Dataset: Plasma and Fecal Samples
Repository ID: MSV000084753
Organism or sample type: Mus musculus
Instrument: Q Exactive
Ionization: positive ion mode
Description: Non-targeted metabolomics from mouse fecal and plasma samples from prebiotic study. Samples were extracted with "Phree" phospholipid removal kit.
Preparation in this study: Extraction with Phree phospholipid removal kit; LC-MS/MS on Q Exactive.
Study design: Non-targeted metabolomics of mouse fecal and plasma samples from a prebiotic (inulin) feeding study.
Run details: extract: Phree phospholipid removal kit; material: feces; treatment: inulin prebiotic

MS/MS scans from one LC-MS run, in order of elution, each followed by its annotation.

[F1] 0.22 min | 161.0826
W (up to 15%): 78.0346; 79.0298 [C4H3N2+]; 80.0502; 81.0453; 92.0501 [C6H6N+]; 94.0406; 94.0531; 105.0453; 107.0610 [C6H7N2+]; 108.0561 [C5H6N3+]; 110.0605; 111.0557; 136.0508; 137.0586; 144.0556; 146.0586
M (15 to 50%): 95.0610 [C5H7N2+]; 96.0450; 119.0608 [C7H7N2+]; 121.0638 [C6H7N3+•]; 134.0714 [C7H8N3+]
S (over 50%): 93.0453 [C5H5N2+]; 120.0560 [C6H6N3+]; 161.0824 [C8H9N4+ (precursor)]
Call: Ion formula C8H9N4+; adduct and structure open.

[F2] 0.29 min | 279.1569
W (up to 15%): 82.0658 [C5H8N+]; 86.0971 [C5H12N+]; 96.0450 [C5H6NO+]; 98.0606 [C5H8NO+]; 116.0708 [C5H10NO2+]; 147.1132 [C6H15N2O2+]; 158.0637; 162.0314; 164.1073 [C10H14NO+]; 180.1024 [C10H14NO2+]; 182.1181 [C10H16NO2+]; 189.0615; 192.9867; 208.0975 [C11H14NO3+]; 226.1076 [C11H16NO4+]; 233.1067; 238.0690; 244.1182 [C11H18NO5+]; 256.0800
M (15 to 50%): 81.0342 [C5H5O+]; 130.0865 [C6H12NO2+]; 175.0453; 225.1236 [C11H17N2O3+]; 243.1341 [C11H19N2O4+]; 261.1449 [C11H21N2O5+]; 279.1558 [C11H23N2O6+ (precursor)]
S (over 50%): 84.0815 [C5H10N+]; 128.0710 [C6H10NO2+]
Call: C11H23N2O6+; most likely C11H22N2O6 as [M+H]+. No structure assigned. Class: Carboxylic acids and derivatives.
Structure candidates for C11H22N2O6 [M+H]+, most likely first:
  0.40 NC(CCCCNCC(=O)C(O)C(O)CO)C(=O)O
  0.23 NC(CCCCNCC1(O)OCC(O)C1O)C(=O)O
  0.37 other

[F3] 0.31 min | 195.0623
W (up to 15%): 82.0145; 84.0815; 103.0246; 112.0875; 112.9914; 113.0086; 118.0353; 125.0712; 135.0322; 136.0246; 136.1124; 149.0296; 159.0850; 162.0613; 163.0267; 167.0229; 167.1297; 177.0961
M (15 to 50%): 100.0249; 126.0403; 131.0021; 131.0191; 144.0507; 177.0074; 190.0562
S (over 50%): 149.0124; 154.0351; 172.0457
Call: Unknown.

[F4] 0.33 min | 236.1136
W (up to 15%): 81.0341; 86.0606 [C4H8NO+]; 86.0970; 97.0289 [C5H5O2+]; 98.0605 [C5H8NO+]; 104.0710; 114.0553 [C5H8NO2+]; 116.0709 [C5H10NO2+]; 128.0708 [C6H10NO2+]; 132.0657; 136.0758 [C8H10NO+]; 140.0706 [C7H10NO2+]; 164.0706 [C9H10NO2+]; 200.1281
M (15 to 50%): 87.0446; 182.0813 [C9H12NO3+]; 200.0918 [C9H14NO4+]; 218.1361; 236.1129 [C9H18NO6+ (precursor)]
S (over 50%): 218.1024 [C9H16NO5+]
Call: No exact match. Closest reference: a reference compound, CC(CO)NC(C=O)C(O)C(O)C(O)CO ([M+H]+ 238.1285), shifted by -2.0157 (-H2). 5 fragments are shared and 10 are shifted. So [M+H]+ of C9H17NO6. The formula is firmer than the structure.

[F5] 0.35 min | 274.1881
W (up to 15%): 84.0814 [C5H10N+]; 98.0606 [C5H8NO+]; 112.0874 [C5H10N3+]; 115.0871 [C5H11N2O+]; 121.0288 [C7H5O2+]; 121.0652 [C8H9O+]; 131.0818 [C5H11N2O2+]; 137.0460 [C5H5N4O+]; 138.0496; 140.0817 [C6H10N3O+]; 142.0977 [C6H12N3O+]; 157.1085 [C6H13N4O+]; 158.0926 [C6H12N3O2+]; 167.0341; 169.1338 [C9H17N2O+]; 171.1494 [C9H19N2O+]; 184.0459; 197.0449; 198.1129; 211.1557 [C10H19N4O+]; 214.1553 [C10H20N3O2+]; 215.1393 [C10H19N2O3+]; 240.1345; 256.1303
M (15 to 50%): 116.0710 [C5H10NO2+]; 175.1193 [C6H15N4O2+]; 257.1610 [C11H21N4O3+]
S (over 50%): 274.1876 [C11H24N5O3+ (precursor)]
Call: C11H24N5O3+; most likely C11H23N5O3 as [M+H]+. No structure assigned.

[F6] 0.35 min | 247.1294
W (up to 15%): 84.0451 [C4H6NO+]; 85.0848; 102.0555 [C4H8NO2+]; 112.0510; 116.0711; 118.0866 [C5H12NO2+]; 129.1026; 130.0501 [C5H8NO3+]; 130.0864 [C6H12NO2+]; 130.0975; 130.1060; 136.0620; 143.0192; 145.0349; 157.0349; 161.0297; 175.0453; 183.1127; 188.0920; 201.1231; 211.1084; 219.0840; 229.1190 [C10H17N2O4+]; 230.1581
M (15 to 50%): 84.0815 [C5H10N+]; 247.1286 [C10H19N2O5+ (precursor)]
S (over 50%): 86.0971 [C5H12N+]; 148.0606 [C5H10NO4+]
Call: C10H19N2O5+; most likely C10H18N2O5 as [M+H]+. No structure assigned.

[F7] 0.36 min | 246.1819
W (up to 15%): 83.0610; 84.0451 [C4H6NO+]; 100.0762; 101.0716; 101.1078 [C5H13N2+]; 116.0711 [C5H10NO2+]; 117.0743; 118.0866 [C5H12NO2+]; 126.0552; 130.0501 [C5H8NO3+]; 130.0865 [C6H12NO2+]; 133.0610 [C4H9N2O3+]; 138.0552; 143.1180 [C7H15N2O+]; 171.1130; 177.0431; 182.1304; 200.1281; 229.1187
M (15 to 50%): 86.0971 [C5H12N+]; 129.1025 [C6H13N2O+]; 147.0766 [C5H11N2O3+]; 147.1130 [C6H15N2O2+]; 183.1130; 228.1339; 229.1545 [C11H21N2O3+]; 246.1811 [C11H24N3O3+ (precursor)]
S (over 50%): 84.0815 [C5H10N+]
Call: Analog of H-Lys-Leu-OH (CC(C)CC(NC(=O)C(N)CCCCN)C(=O)O); mass difference -14.0157, -CH2. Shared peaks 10, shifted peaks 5. So [M+H]+ of C11H23N3O3. The link is tentative.

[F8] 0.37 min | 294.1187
W (up to 15%): 84.0451 [C4H6NO+]; 84.0814; 96.0450 [C5H6NO+]; 97.0290; 98.0606 [C5H8NO+]; 109.0288; 111.0445; 150.0915; 182.0815; 196.0969; 230.1024 [C10H16NO5+]; 248.1133; 258.0975 [C11H16NO6+]; 276.1429; 294.1184 [C11H20NO8+ (precursor)]
M (15 to 50%): 126.0553 [C6H8NO2+]; 144.0657 [C6H10NO3+]; 168.0658 [C8H10NO3+]; 186.0764 [C8H12NO4+]; 276.1083 [C11H18NO7+]
S (over 50%): 138.0552 [C7H8NO2+]
Call: C11H20NO8+; most likely C11H19NO8 as [M+H]+. No structure assigned.
Structure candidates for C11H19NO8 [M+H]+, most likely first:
  0.26 N-Acetylmuramic Acid, CC(=O)NC1C(O)OC(CO)C(O)C1OC(C)C(=O)O
  0.04 CC(=O)NC1C(O)OC(CO)C(O)C1OC(=O)C(C)O
  0.03 CC(=O)N(C(=O)C(C)O)C1C(O)OC(CO)C(O)C1O (in silico)
  0.67 other

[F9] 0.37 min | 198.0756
W (up to 15%): 85.0291; 87.0447; 91.0395; 96.0451 [C5H6NO+]; 106.0656 [C7H8N+]; 107.0496 [C7H7O+]; 108.0448; 111.0445 [C6H7O2+]; 112.0398; 126.0553; 134.0603 [C8H8NO+]; 136.0396; 136.0759; 137.0462; 140.0342 [C6H6NO3+]; 156.0770; 162.0550 [C9H8NO2+]; 163.0391 [C9H7O3+]; 180.0648; 180.0996
M (15 to 50%): 110.0717; 135.0443 [C8H7O2+]; 139.0392 [C7H7O3+]; 154.0500 [C7H8NO3+]; 181.0496 [C9H9O4+]
S (over 50%): 152.0709 [C8H10NO2+]; 198.0756 [C9H12NO4+ (precursor)]
Call: Level 3: C9H11NO4 | [M+H]+ | dopa or isomer | NC(Cc1ccc(O)c(O)c1)C(=O)O

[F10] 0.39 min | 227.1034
W (up to 15%): 84.0815 [C5H10N+]; 110.0717; 112.0400; 112.0510; 137.1075 [C8H13N2+]; 138.0491; 149.1075; 167.1179; 186.0613; 189.0359; 204.0717; 209.0920 [C10H13N2O3+]; 209.1281; 213.0358
M (15 to 50%): 84.0451 [C4H6NO+]; 181.0972 [C9H13N2O2+]; 227.1035 [C10H15N2O4+ (precursor)]
S (over 50%): 116.0710 [C5H10NO2+]
Call: C10H15N2O4+; most likely C10H14N2O4 as [M+H]+. No structure assigned.
Structure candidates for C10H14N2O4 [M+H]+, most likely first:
  0.26 PyroGlu-Pro, O=C1CCC(C(=O)N2CCCC2C(=O)O)N1
  0.05 CC1=NC(C(=O)N2CCCC2C(=O)O)CO1
  0.03 Cyclo(Pro-Glu), O=C(O)CCC1NC(=O)C2CCCN2C1=O
  0.66 other

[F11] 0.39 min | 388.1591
W (up to 15%): 81.0342 [C5H5O+]; 84.0815 [C5H10N+]; 85.0291; 86.0971; 89.0425; 99.0446; 106.0691; 109.0289 [C6H5O2+]; 127.0393 [C6H7O3+]; 130.0501; 137.0462; 145.0497; 147.0767; 173.0447; 182.0811; 191.0552 [C7H11O6+]; 196.1442; 253.0934 [C9H17O8+]; 260.1609; 352.1393; 370.1502 [C17H24NO8+]
M (15 to 50%): 129.1025; 136.0620; 180.1021 [C10H14NO2+]; 208.0971 [C11H14NO3+]; 252.1096; 388.1607 [C17H26NO9+ (precursor)]
S (over 50%): 166.0865 [C9H12NO2+]
Call: Ion formula C17H26NO9+; adduct and structure open.

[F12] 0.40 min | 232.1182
W (up to 15%): 84.0815 [C5H10N+]; 85.0290; 87.0322; 87.0447 [C4H7O2+]; 87.0559; 100.0763 [C5H10NO+]; 115.0394; 116.0711 [C5H10NO2+]; 117.0744; 118.0866 [C5H12NO2+]; 126.0917; 127.0869; 128.0709 [C6H10NO2+]; 129.1026; 130.0866; 131.0580; 150.0916 [C9H12NO+]; 173.0923; 196.0971 [C10H14NO3+]; 197.0641; 198.0766 [C9H12NO4+]; 204.1233 [C9H18NO4+]; 215.1028
M (15 to 50%): 152.0708 [C8H10NO2+]; 168.1021 [C9H14NO2+]; 214.1075 [C10H16NO4+]
S (over 50%): 186.1126 [C9H16NO3+]; 232.1182 [C10H18NO5+ (precursor)]
Call: Ion formula C10H18NO5+; adduct and structure open.

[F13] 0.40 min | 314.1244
W (up to 15%): 89.0426; 99.0446 [C5H7O2+]; 106.0690; 116.0710 [C5H10NO2+]; 117.0551 [C5H9O3+]; 152.0567; 152.0706 [C8H10NO2+]; 161.0599 [C10H9O2+]; 162.0552 [C9H8NO2+]; 165.0549 [C9H9O3+]; 171.1131; 173.0600 [C11H9O2+]; 178.0864 [C10H12NO2+]; 187.0755 [C12H11O2+]; 198.0760 [C9H12NO4+]; 199.1078; 208.0609 [C10H10NO4+]; 213.1236; 214.0867 [C13H12NO2+]; 215.0705 [C13H11O3+]; 224.0919 [C11H14NO4+]; 232.0972 [C13H14NO3+]; 260.0924 [C14H14NO4+]; 268.1176 [C13H18NO5+]
M (15 to 50%): 250.1077 [C13H16NO4+]; 278.1029 [C14H16NO5+]; 296.1138 [C14H18NO6+]
S (over 50%): 314.1238 [C14H20NO7+ (precursor)]
Call: C14H20NO7+; most likely C14H19NO7 as [M+H]+. No structure assigned.

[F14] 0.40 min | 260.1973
W (up to 15%): 86.0970 [C5H12N+]; 101.1078 [C5H13N2+]; 116.0710; 130.0865 [C6H12NO2+]
M (15 to 50%): 129.1025 [C6H13N2O+]; 147.1129 [C6H15N2O2+]; 243.1704 [C12H23N2O3+]; 260.1970 [C12H26N3O3+ (precursor)]
S (over 50%): 84.0814 [C5H10N+]
Call: Putatively H-Lys-Leu-OH (C12H25N3O3, [M+H]+): CC(C)CC(NC(=O)C(N)CCCCN)C(=O)O The isomer Lysyl-Isoleucine (CCC(C)C(NC(=O)C(N)CCCCN)C(=O)O) fits about as well.

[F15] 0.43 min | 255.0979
W (up to 15%): 95.0610; 99.0446; 121.0400 [C6H5N2O+]
S (over 50%): 139.0504 [C6H7N2O2+]; 255.0977 [C11H15N2O5+ (precursor)]
Call: Ion formula C11H15N2O5+; adduct and structure open.

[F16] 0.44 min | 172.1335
W (up to 15%): 86.0607 [C4H8NO+]; 86.0971 [C5H12N+]; 98.0606 [C5H8NO+]; 98.0970 [C6H12N+]; 100.0250; 100.0762 [C5H10NO+]; 110.0969 [C7H12N+]; 112.0760 [C6H10NO+]; 112.1124 [C7H14N+]; 126.0553; 130.0501; 131.0191; 131.0555; 144.1021 [C7H14NO2+]; 149.0661; 154.0347; 154.0861; 154.1228 [C9H16NO+]
M (15 to 50%): 84.0451 [C4H6NO+]; 112.0872; 116.0710 [C5H10NO2+]; 128.1073 [C7H14NO+]; 129.1025; 130.0865 [C6H12NO2+]; 155.1180
S (over 50%): 84.0814 [C5H10N+]; 126.0916 [C7H12NO+]; 172.1328 [C9H18NO2+ (precursor)]
Call: Ion formula C9H18NO2+; adduct and structure open.

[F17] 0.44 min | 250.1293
W (up to 15%): 84.0814 [C5H10N+]; 86.0970 [C5H12N+]; 89.0426; 96.0449; 97.0289 [C5H5O2+]; 100.1126; 118.0866; 130.0864 [C6H12NO2+]; 131.0579; 150.0914 [C9H12NO+]; 152.1071 [C9H14NO+]; 158.0449; 168.1020 [C9H14NO2+]; 196.0970 [C10H14NO3+]; 204.1232 [C9H18NO4+]; 214.1427
M (15 to 50%): 232.1530; 250.1292 [C10H20NO6+ (precursor)]
S (over 50%): 186.1126 [C9H16NO3+]; 214.1075 [C10H16NO4+]; 232.1182 [C10H18NO5+]
Call: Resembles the [M+H]+ spectrum of a known compound (CC(C)CC(NC(C=O)C(O)C(O)C(O)CO)C(=O)O, m/z 294.1547); the precursor differs by -C2H4O. (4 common, 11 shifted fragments) Likely C10H19NO6, observed as [M+H]+. The link is tentative.

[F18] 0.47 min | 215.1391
W (up to 15%): 133.0761; 137.0710; 161.0709; 179.0815; 197.0921; 198.0761
M (15 to 50%): 198.1125 [C10H16NO3+]; 215.1386 [C10H19N2O3+ (precursor)]
S (over 50%): 116.0709 [C5H10NO2+]
Call: Ion formula C10H19N2O3+; adduct and structure open.

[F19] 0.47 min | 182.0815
W (up to 15%): 87.0446; 91.0548 [C7H7+]; 95.0497 [C6H7O+]; 95.0608; 96.0449; 150.0550; 164.0706; 182.0811 [C9H12NO3+ (precursor)]
M (15 to 50%): 119.0495 [C8H7O+]; 123.0443 [C7H7O2+]; 147.0441 [C9H7O2+]; 165.0547 [C9H9O3+]
S (over 50%): 136.0758 [C8H10NO+]
Call: C9H11NO3, seen as [M+H]+. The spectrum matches Tyrosine, NC(Cc1ccc(O)cc1)C(=O)O (MSI level 2).

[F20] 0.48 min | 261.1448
W (up to 15%): 84.0451 [C4H6NO+]; 84.0815 [C5H10N+]; 88.1127; 130.0501 [C5H8NO3+]; 261.1451 [C11H21N2O5+ (precursor)]
M (15 to 50%): 148.0606 [C5H10NO4+]
S (over 50%): 86.0971 [C5H12N+]
Call: Formula C11H20N2O5, ion [M+H]+. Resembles Leu-Glu (CC(C)CC(N)C(=O)NC(CCC(=O)O)C(=O)O) but not peak for peak; possibly an isomer. The isomer Isoleucylglutamate (CCC(C)C(N)C(=O)NC(CCC(=O)O)C(=O)O) fits about as well.

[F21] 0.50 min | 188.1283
W (up to 15%): 83.0499; 84.0451 [C4H6NO+]; 84.0814; 85.0291 [C4H5O2+]; 86.0608 [C4H8NO+]; 86.0971 [C5H12N+]; 87.0447; 96.0813 [C6H10N+]; 100.0763 [C5H10NO+]; 101.0603 [C5H9O2+]; 114.0554 [C5H8NO2+]; 114.0918; 116.0710 [C5H10NO2+]; 116.1074 [C6H14NO+]; 117.0745; 124.0761 [C7H10NO+]; 124.1124 [C8H14N+]; 128.0710 [C6H10NO2+]; 128.1073 [C7H14NO+]; 129.0913 [C7H13O2+]; 130.0864; 132.0659 [C5H10NO3+]; 142.0866 [C7H12NO2+]; 170.0815; 171.1492
M (15 to 50%): 170.1178 [C9H16NO2+]
S (over 50%): 142.1229 [C8H16NO+]; 188.1275 [C9H18NO3+ (precursor)]
Call: Ion formula C9H18NO3+; adduct and structure open.

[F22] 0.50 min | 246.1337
W (up to 15%): 84.0451 [C4H6NO+]; 84.0815 [C5H10N+]; 87.0322; 98.0970 [C6H12N+]; 100.0763; 101.0716; 108.0449; 114.0554 [C5H8NO2+]; 116.0711; 118.0867 [C5H12NO2+]; 126.0553 [C6H8NO2+]; 129.0661; 129.1026; 130.0866; 131.0580; 138.0552; 164.1072 [C10H14NO+]; 175.1079; 183.1129; 210.1128 [C11H16NO3+]; 218.1389 [C10H20NO4+]; 229.1182
M (15 to 50%): 86.0971 [C5H12N+]; 88.1127 [C5H14N+]; 182.1176 [C10H16NO2+]; 228.1227 [C11H18NO4+]
S (over 50%): 200.1284 [C10H18NO3+]; 246.1339 [C11H20NO5+ (precursor)]
Call: Ion formula C11H20NO5+; adduct and structure open.
